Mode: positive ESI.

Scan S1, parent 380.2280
strong (>30%): 74.097 97.065 [C6H9O+] 99.044 [C5H7O2+]
medium (5-30%): 101.060 [C5H9O2+] 113.060 [C6H9O2+] 123.081 115.075 [C6H11O2+] 95.086 [C7H11+] 111.081 [C7H11O+] 131.071 [C6H11O3+] 125.060 [C7H9O2+] 109.065 [C7H9O+] 85.029 [C4H5O2+] 59.050 [C3H7O+] 83.049 [C5H7O+] 139.076 [C8H11O2+] 55.055 [C4H7+] 57.034 [C3H5O+] 123.117 [C9H15+] 127.076 [C7H11O2+] 151.112 [C10H15O+] 81.070 [C6H9+]
ID: Composition C17H34NO8+; not identified further. Estimated probability 0.97. Observed at 2.9 min.

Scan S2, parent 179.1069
strong (>30%): 123.081 137.096 [C9H13O+ (C2H2O lost)] 179.107 [precursor]
medium (5-30%): 121.101 [C9H13+ (C2H2O2 lost)] 89.060 95.086 [C7H11+ (C4H4O2 lost)] 151.112 [C10H15O+ (CO lost)] 111.969 107.070 165.091 [C10H13O2+ (CH2 lost)] 161.096 [C11H13O+ (H2O lost)] 136.089 121.065 [C8H9O+ (C3H6O lost)] 81.070 [C6H9+ (C5H6O2 lost)] 105.070 [C8H9+ (C3H6O2 lost)] 163.133 109.029 [C6H5O2+ (C5H10 lost)] 109.065 [C7H9O+ (C4H6O lost)] 133.102 [C10H13+ (CH2O2 lost)] 123.117 [C9H15+ (C2O2 lost)] 93.070 [C7H9+ (C4H6O2 lost)] 55.055 [C4H7+]
ID: Composition C11H15O2+; not identified further. Estimated probability 1.00. Observed at 2.9 min.

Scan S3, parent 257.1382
strong (>30%): 113.060 [C6H9O2+] 111.044 [C6H7O2+] 111.081 [C7H11O+] 101.060 [C5H9O2+] 193.123 [C12H17O2+ (CH2O2 + H2O lost)] 109.065 [C7H9O+] 175.112 [C12H15O+ (CH6O4 lost)] 239.128 [C13H19O4+ (H2O lost)] 221.117 [C13H17O3+ (2 H2O lost)]
medium (5-30%): 123.081 181.086 [C10H13O3+ (C3H8O2 lost)] 135.081 [C9H11O+] 121.102 [C9H13+] 147.117 [C11H15+] 151.112 [C10H15O+] 95.086 [C7H11+] 179.107 [C11H15O2+ (C2H6O3 lost)] 183.102 [C10H15O3+ (C3H6O2 lost)] 97.065 [C6H9O+] 99.044 [C5H7O2+] 211.133 [C12H19O3+ (CH2O2 lost)] 223.097 [C12H15O4+ (CH6O lost)]
ID: Composition C13H21O5+; not identified further. Estimated probability 0.99. Observed at 2.9 min.

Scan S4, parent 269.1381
strong (>30%): 165.091 [C10H13O2+] 123.081
medium (5-30%): 269.137 [precursor] 101.060 [C5H9O2+] 113.060 [C6H9O2+] 97.065 [C6H9O+] 109.065 [C7H9O+] 111.044 [C6H7O2+] 121.101 [C9H13+] 151.076 [C9H11O2+] 125.060 [C7H9O2+] 111.081 [C7H11O+] 147.081 [C10H11O+] 205.123 [C13H17O2+ (CH2O2 + H2O lost)] 251.128 [C14H19O4+ (H2O lost)] 187.112 [C13H15O+ (CH6O4 lost)] 115.076 [C6H11O2+] 169.086 [C9H13O3+] 166.095 99.044 [C5H7O2+] 253.107 [C13H17O5+ (CH4 lost)] 81.070 [C6H9+]
ID: Composition C14H21O5+; not identified further. This ion alone may not settle the call. Estimated probability 0.94. Observed at 2.9 min.

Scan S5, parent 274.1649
strong (>30%): 113.060 [C6H9O2+] 239.128 [C13H19O4+ (H2O + NH3 lost)] 193.123 [C12H17O2+ (CH7NO3 lost)] 111.081 [C7H11O+] 221.117 [C13H17O3+ (2 H2O + NH3 lost)] 101.060 [C5H9O2+] 211.133 [C12H19O3+ (CH5NO2 lost)] 257.138 [C13H21O5+ (NH3 lost)] 111.044 [C6H7O2+]
medium (5-30%): 175.112 [C12H15O+ (CH9NO4 lost)] 151.112 [C10H15O+] 169.123 [C10H17O2+] 109.065 [C7H9O+] 147.117 [C11H15+] 240.131 194.126 203.107 [C13H15O2+ (H9NO3 lost)] 274.165 [precursor] 165.128 [C11H17O+] 222.121 123.117 [C9H15+] 183.138 [C11H19O2+ (C2H5NO3 lost)]
ID: Composition C13H24NO5+; not identified further. Estimated probability 1.00. Observed at 2.9 min.

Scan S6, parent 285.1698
strong (>30%): 123.081 101.060 [C5H9O2+] 169.086 [C9H13O3+] 109.065 [C7H9O+] 165.091 [C10H13O2+] 121.101 [C9H13+]
medium (5-30%): 269.138 [C14H21O5+ (CH4 lost)] 97.065 [C6H9O+] 127.075 [C7H11O2+] 111.044 [C6H7O2+] 191.107 [C12H15O2+ (C3H10O3 lost)] 209.118 [C12H17O3+ (C3H8O2 lost)] 125.060 [C7H9O2+] 99.044 [C5H7O2+] 167.107 [C10H15O2+] 211.097 [C11H15O4+ (C4H10O lost)] 251.128 [C14H19O4+ (CH6O lost)] 163.112 [C11H15O+] 139.112 [C9H15O+] 233.117 [C14H17O3+ (CH8O2 lost)] 149.096 [C10H13O+] 113.060 [C6H9O2+]
ID: Composition C15H25O5+; not identified further. Estimated probability 1.00. Observed at 2.9 min.

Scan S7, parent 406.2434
strong (>30%): 169.086 [C9H13O3+] 97.065 [C6H9O+] 123.081 109.065 [C7H9O+] 101.060 [C5H9O2+] 115.076 [C6H11O2+] 139.076 [C8H11O2+] 99.044 [C5H7O2+] 74.097
medium (5-30%): 125.060 [C7H9O2+] 111.081 [C7H11O+] 113.060 [C6H9O2+] 131.071 [C6H11O3+] 121.101 [C9H13+] 95.086 [C7H11+] 141.091 [C8H13O2+] 111.044 [C6H7O2+] 71.050 [C4H7O+] 165.091 [C10H13O2+] 109.102 [C8H13+] 215.140 153.091 [C9H13O2+]
ID: Composition C19H36NO8+; not identified further. Estimated probability 0.91. Observed at 2.9 min.

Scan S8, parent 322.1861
strong (>30%): 99.044 [C5H7O2+] 85.029 [C4H5O2+] 97.065 [C6H9O+] 123.081 101.060 [C5H9O2+] 71.049 [C4H7O+] 57.034 [C3H5O+] 113.060 [C6H9O2+] 131.071 [C6H11O3+] 59.050 [C3H7O+]
medium (5-30%): 111.081 [C7H11O+] 109.065 [C7H9O+] 95.086 [C7H11+] 55.055 [C4H7+] 115.076 [C6H11O2+] 79.054 [C6H7+] 73.065 [C4H9O+] 83.049 [C5H7O+] 99.081 [C6H11O+] 137.097 [C9H13O+] 81.070 [C6H9+] 69.070 [C5H9+]
ID: Ion C14H28NO7+, likely [M+NH4]+ of C14H24O7; structure open. Estimated probability 0.97. Observed at 2.9 min.

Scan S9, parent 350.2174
strong (>30%): 97.065 [C6H9O+] 101.060 [C5H9O2+] 123.081 113.060 [C6H9O2+] 99.044 [C5H7O2+] 115.076 [C6H11O2+] 109.065 [C7H9O+] 111.081 [C7H11O+] 95.086 [C7H11+]
medium (5-30%): 85.028 [C4H5O2+] 131.071 [C6H11O3+] 125.060 [C7H9O2+] 137.096 [C9H13O+] 69.070 [C5H9+] 83.049 [C5H7O+] 169.086 [C9H13O3+] 139.076 [C8H11O2+] 73.065 [C4H9O+] 59.050 [C3H7O+] 57.034 [C3H5O+] 99.081 [C6H11O+] 55.055 [C4H7+]
ID: Ion C16H32NO7+, likely [M+NH4]+ of C16H28O7; structure open. Estimated probability 0.98. Observed at 2.9 min.

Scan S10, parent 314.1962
strong (>30%): 169.086 [C9H13O3+] 109.065 [C7H9O+] 123.081 155.070 [C8H11O3+]
medium (5-30%): 113.060 [C6H9O2+] 74.097 97.065 [C6H9O+] 101.060 [C5H9O2+] 99.044 [C5H7O2+] 111.044 [C6H7O2+] 165.091 [C10H13O2+] 269.139 [C14H21O5+ (C2H7N lost)] 111.081 [C7H11O+] 281.138 153.091 [C9H13O2+] 121.101 [C9H13+] 251.128 [C14H19O4+ (C2H9NO lost)] 125.096 [C8H13O+] 81.070 [C6H9+] 125.060 [C7H9O2+] 167.107 [C10H15O2+] 107.086 [C8H11+]
ID: Composition C16H28NO5+; not identified further. Estimated probability 0.94. Observed at 2.9 min.

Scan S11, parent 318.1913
strong (>30%): 74.097 169.086 [C9H13O3+] 97.065 [C6H9O+] 101.060 [C5H9O2+] 123.081
medium (5-30%): 109.065 [C7H9O+] 99.044 [C5H7O2+] 113.060 [C6H9O2+] 115.075 [C6H11O2+] 141.091 [C8H13O2+] 121.101 [C9H13+] 99.081 [C6H11O+] 125.060 [C7H9O2+] 183.102 [C10H15O3+] 111.044 [C6H7O2+] 137.096 [C9H13O+] 95.085 [C7H11+] 111.081 [C7H11O+] 153.091 [C9H13O2+] 107.086 [C8H11+] 59.050 [C3H7O+] 139.076 [C8H11O2+]
ID: Composition C15H28NO6+; not identified further. Estimated probability 0.95. Observed at 2.9 min.

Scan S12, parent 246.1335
strong (>30%): 169.086 [C9H13O3+ (C2H7NO2 lost)] 109.065 [C7H9O+]
medium (5-30%): 123.081 81.070 [C6H9+] 170.089 229.107 [C11H17O5+ (NH3 lost)] 111.044 [C6H7O2+] 110.068 141.091 [C8H13O2+] 109.101 [C8H13+] 187.097 [C9H15O4+ (C2H5NO lost)]
weak (<5%): 127.076 [C7H11O2+] 211.134 193.123 147.117 124.088 135.081 151.076 67.055 127.112 123.117 107.086
ID: Ion C11H20NO5+, likely [M+NH4]+ of C11H16O5; structure open. Estimated probability 0.97. Observed at 3.0 min.

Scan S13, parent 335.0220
strong (>30%): 255.065 [C15H11O4+ (SO3 lost)]
medium (5-30%): 256.069 97.065 115.076 335.022 [precursor] 113.060 101.060 123.081 109.065 111.081
weak (<5%): 85.028 [C4H5O2+] 99.044 125.060 95.086 169.086 111.044 193.123 139.076
ID: Ion C15H11O7S+, likely [M+H]+ of C15H10O7S; structure open. Estimated probability 0.97. Observed at 3.0 min.

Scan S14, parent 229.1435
strong (>30%): 135.081 [C9H11O+ (C3H10O3 lost)] 109.065 [C7H9O+] 123.117 [C9H15+] 193.123 [C12H17O2+ (2 H2O lost)] 107.086 [C8H11+] 175.112 [C12H15O+ (3 H2O lost)]
medium (5-30%): 85.065 [C5H9O+] 165.128 [C11H17O+ (CH2O2 + H2O lost)] 81.070 [C6H9+] 109.101 [C8H13+] 125.096 [C8H13O+] 147.117 [C11H15+ (CH6O4 lost)] 123.081 83.086 [C6H11+] 183.138 [C11H19O2+ (CH2O2 lost)] 143.107 [C8H15O2+ (C4H6O2 lost)] 67.055 [C5H7+] 95.086 [C7H11+] 113.060 [C6H9O2+] 136.084 169.086 [C9H13O3+ (C3H8O lost)] 59.050 [C3H7O+]
ID: Composition C12H21O4+; not identified further. Estimated probability 1.00. Observed at 3.0 min.

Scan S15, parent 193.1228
strong (>30%): 135.081 [C9H11O+ (C3H6O lost)] 135.117 [C10H15+ (C2H2O2 lost)] 109.065 [C7H9O+ (C5H8O lost)] 85.065 [C5H9O+]
medium (5-30%): 175.112 [C12H15O+ (H2O lost)] 107.086 [C8H11+ (C4H6O2 lost)] 147.117 [C11H15+ (CH2O2 lost)] 89.060 151.112 [C10H15O+ (C2H2O lost)] 119.086 [C9H11+ (C3H6O2 lost)] 135.044 [C8H7O2+ (C4H10 lost)] 95.086 [C7H11+ (C5H6O2 lost)] 193.123 [precursor] 157.102 [C12H13+ (2 H2O lost)] 93.070 [C7H9+] 136.084 133.102 [C10H13+ (C2H4O2 lost)] 177.164 121.102 [C9H13+ (C3H4O2 lost)] 105.070 [C8H9+ (C4H8O2 lost)] 137.097 [C9H13O+ (C3H4O lost)] 58.066
ID: Composition C12H17O2+; not identified further. Estimated probability 1.00. Observed at 3.0 min.

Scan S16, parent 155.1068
strong (>30%): 109.101 [C8H13+ (CH2O2 lost)] 95.086 [C7H11+ (C2H4O2 lost)] 97.065 [C6H9O+ (C3H6O lost)] 113.964
medium (5-30%): 67.055 [C5H7+ (C4H8O2 lost)] 109.065 [C7H9O+ (C2H6O lost)] 81.070 [C6H9+ (C3H6O2 lost)] 72.937 137.096 [C9H13O+ (H2O lost)] 114.055 99.044 [C5H7O2+ (C4H8 lost)] 69.070 [C5H9+ (C4H6O2 lost)] 131.975 155.107 [precursor] 113.107 123.081 113.096 [C7H13O+ (C2H2O lost)] 110.105 111.081 [C7H11O+ (C2H4O lost)] 149.962 55.055 [C4H7+] 111.044 [C6H7O2+ (C3H8 lost)]
ID: Composition C9H15O2+; not identified further. Estimated probability 1.00. Observed at 3.0 min.

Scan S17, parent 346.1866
strong (>30%): 165.091 [C10H13O2+] 123.081 97.065 [C6H9O+] 169.086 [C9H13O3+] 109.065 [C7H9O+] 125.060 [C7H9O2+] 269.138 [C14H21O5+ (C2H7NO2 lost)] 101.060 [C5H9O2+] 74.097 113.060 [C6H9O2+] 185.081 [C9H13O4+] 251.128 [C14H19O4+ (C2H9NO3 lost)] 99.044 [C5H7O2+] 111.044 [C6H7O2+] 121.101 [C9H13+] 115.076 [C6H11O2+]
medium (5-30%): 111.081 [C7H11O+] 225.113 [C12H17O4+] 283.154 [C15H23O5+ (CH5NO2 lost)] 183.102 [C10H15O3+] 167.071 [C9H11O3+] 137.097 [C9H13O+]
ID: Composition C16H28NO7+; not identified further. Estimated probability 0.99. Observed at 3.0 min.

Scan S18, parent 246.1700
strong (>30%): 193.123 [C12H17O2+ (2 H2O + NH3 lost)] 135.081 [C9H11O+] 211.133 [C12H19O3+ (H2O + NH3 lost)] 109.065 [C7H9O+] 107.086 [C8H11+] 123.117 [C9H15+] 175.112 [C12H15O+ (H9NO3 lost)]
medium (5-30%): 165.128 [C11H17O+ (CH7NO3 lost)] 183.138 [C11H19O2+ (CH5NO2 lost)] 229.143 [C12H21O4+ (NH3 lost)] 85.065 [C5H9O+] 194.126 169.086 [C9H13O3+ (C3H11NO lost)] 143.107 [C8H15O2+] 123.081 125.097 [C8H13O+] 147.117 [C11H15+ (CH9NO4 lost)] 171.102 [C9H15O3+ (C3H9NO lost)] 109.101 [C8H13+] 95.086 [C7H11+] 212.136 124.087
ID: Composition C12H24NO4+; not identified further. Estimated probability 1.00. Observed at 3.0 min.

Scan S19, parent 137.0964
strong (>30%): 137.097 [precursor] 95.086 [C7H11+ (C2H2O lost)] 95.060 109.101 [C8H13+ (CO lost)] 67.055 [C5H7+ (C4H6O lost)] 121.101 97.065 [C6H9O+ (C3H4 lost)]
medium (5-30%): 81.070 [C6H9+ (C3H4O lost)] 93.070 [C7H9+ (C2H4O lost)] 113.964 123.081 96.044 79.054 [C6H7+ (C3H6O lost)] 110.060 109.065 [C7H9O+ (C2H4 lost)] 128.951 122.073 [C8H10O+•] 72.937 95.049 [C6H7O+ (C3H6 lost)] 111.055 88.969 82.065
ID: Composition C9H13O+; not identified further. Estimated probability 1.00. Observed at 3.1 min.

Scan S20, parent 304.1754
strong (>30%): 109.065 [C7H9O+] 97.065 [C6H9O+] 169.086 [C9H13O3+] 99.044 [C5H7O2+] 123.081 125.096 [C8H13O+] 111.081 [C7H11O+] 115.076 [C6H11O2+] 113.060 [C6H9O2+] 111.044 [C6H7O2+] 95.086 [C7H11+] 121.101 [C9H13+] 101.060 [C5H9O2+] 127.076 [C7H11O2+] 167.107 [C10H15O2+] 99.080 [C6H11O+] 123.117 [C9H15+] 107.086 [C8H11+]
medium (5-30%): 81.070 [C6H9+] 93.070 [C7H9+] 125.060 [C7H9O2+] 149.096 [C10H13O+]
ID: Composition C14H26NO6+; not identified further. Estimated probability 1.00. Observed at 3.1 min.

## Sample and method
Species: Mus musculus
Acquired on: Q Exactive
Material: feces
Treatment: mono-colonized with Bifidobacterium longum
Title: Mono-Colonized GF Reporter Mice
